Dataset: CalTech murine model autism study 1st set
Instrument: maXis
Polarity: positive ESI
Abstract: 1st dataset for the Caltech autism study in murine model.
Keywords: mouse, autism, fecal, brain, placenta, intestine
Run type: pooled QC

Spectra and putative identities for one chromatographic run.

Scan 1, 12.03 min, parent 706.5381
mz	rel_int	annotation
184.0729	100.0	C5H15NO4P+
185.0745	8.9
221.0049	2.0
247.2103	2.4
264.1230	2.5
416.1780	2.6
498.8981	3.0
533.3690	2.7
539.1252	2.3
671.3866	5.1
703.3204	2.7
703.3510	2.5
703.3968	2.0
703.4481	4.0
704.5624	2.5
704.9680	3.0
706.5383	48.2	precursor
Best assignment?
PC 30:0, C38H76NO8P, [M+H]+; phosphatidylcholine by its class-specific fragments. Only the total of carbons and double bonds is known.

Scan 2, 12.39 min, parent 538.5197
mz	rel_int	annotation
252.2684	10.1	C17H34N+
264.2690	82.7	C18H34N+
265.2718	12.2
282.2793	13.1	C18H36NO+
490.4963	2.4
502.5003	9.4
503.5036	4.0
520.5097	100.0	C34H66NO2+ (H2O lost)
521.5130	29.7
522.5144	6.6
Which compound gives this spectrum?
Level 3: Cer 18:1;O2/16:0 | C34H67NO3 | [M+H]+.

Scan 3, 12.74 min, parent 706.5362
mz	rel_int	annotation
124.9995	6.9	C2H6O4P+
140.0726	2.8
165.0863	3.6
184.0739	100.0
185.0737	3.6
226.8973	2.7
275.1785	3.9
286.0096	3.7
304.8501	3.1
327.0884	3.1
389.9355	2.6
455.1825	3.6
551.3087	4.4
551.3490	3.2
601.4311	2.9
659.4285	2.7
669.4703	3.0
703.4029	4.3
703.4669	2.8
704.4788	6.3
704.9587	6.6
706.5399	66.2	precursor
What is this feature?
[M+H]+ of PC 30:0, C38H76NO8P (rule-based lipid annotation).

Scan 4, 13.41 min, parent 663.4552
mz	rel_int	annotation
190.9944	2.1
244.0802	2.6
251.0470	3.2
307.1013	2.3
327.0804	19.3
328.0788	6.1
363.1791	3.1
376.2074	2.6
383.1387	21.0	C22H24O4P+
384.1505	4.3
439.2029	30.6	C26H32O4P+
440.2040	9.2
441.2088	4.9
495.2656	69.0	C30H40O4P+ (C12H24 lost)
496.2738	19.9	C30H41O4P+•
551.3331	59.3
552.3331	13.5	C34H49O4P+•
607.3941	36.5
608.3931	12.4	C38H57O4P+•
609.3931	4.9
660.4338	2.2
663.4579	100.0	precursor
What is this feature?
Putatively Tris(2,4-di-tert-butylphenyl)phosphate (C42H63O4P, [M+H]+): CC(C)(C)c1ccc(OP(=O)(Oc2ccc(C(C)(C)C)cc2C(C)(C)C)Oc2ccc(C(C)(C)C)cc2C(C)(C)C)c(C(C)(C)C)c1

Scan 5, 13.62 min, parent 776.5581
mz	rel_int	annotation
93.0744	6.6
117.0691	7.7	C9H9+
121.1029	7.9
133.0975	6.9
184.0771	11.4
204.1554	5.9
254.0149	5.9
307.3020	7.6
332.8441	5.4
377.2562	5.9
385.2759	69.7	C28H35N+•
386.2834	23.4
390.2708	5.4
392.2922	18.5
393.2963	9.6	C24H41O4+
406.2484	5.7
508.2868	8.2
635.5391	21.2	C43H71O3+ (C2H8NO4P lost)
636.5288	9.2
774.5023	6.1
774.5647	13.3
776.5620	100.0	precursor
Best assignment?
Ion formula C45H79NO7P+; adduct and structure open.

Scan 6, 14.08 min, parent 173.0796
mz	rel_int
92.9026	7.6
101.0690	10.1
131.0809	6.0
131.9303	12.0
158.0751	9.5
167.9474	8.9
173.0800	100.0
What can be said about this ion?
Not annotated.

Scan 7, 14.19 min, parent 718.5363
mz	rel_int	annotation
85.1018	4.3	C6H13+
216.9280	5.0
219.2000	5.3
224.8645	5.2
256.8338	5.2
265.2500	4.6	C18H33O+
304.9566	4.5
308.2053	5.9
308.2899	8.2
361.0001	4.6
420.8826	4.7
532.2679	4.5
577.5207	100.0	C37H69O4+ (C2H8NO4P lost)
578.5217	27.9
579.5187	8.2
647.2067	4.5
663.4553	8.5
700.9576	4.6
708.5891	6.7
715.3161	4.3
716.3744	4.3
718.5427	38.7	precursor
What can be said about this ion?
PE 34:1, C39H76NO8P, [M+H]+; phosphatidylethanolamine by its class-specific fragments. Only the total of carbons and double bonds is known.

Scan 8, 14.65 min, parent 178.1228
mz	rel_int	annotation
91.0536	4.4	C7H7+ (C4H9NO lost)
105.0688	2.1	C8H9+ (C3H7NO lost)
105.8883	1.3
119.0493	12.7	C8H7O+ (C3H9N lost)
121.0560	1.0
122.0692	1.8
136.1090	1.3
138.1052	2.5
159.9739	1.9
161.1106	1.5
163.9388	1.0
175.0263	1.1
178.1232	100.0	precursor
What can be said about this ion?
Ion formula C11H16NO+; adduct and structure open.
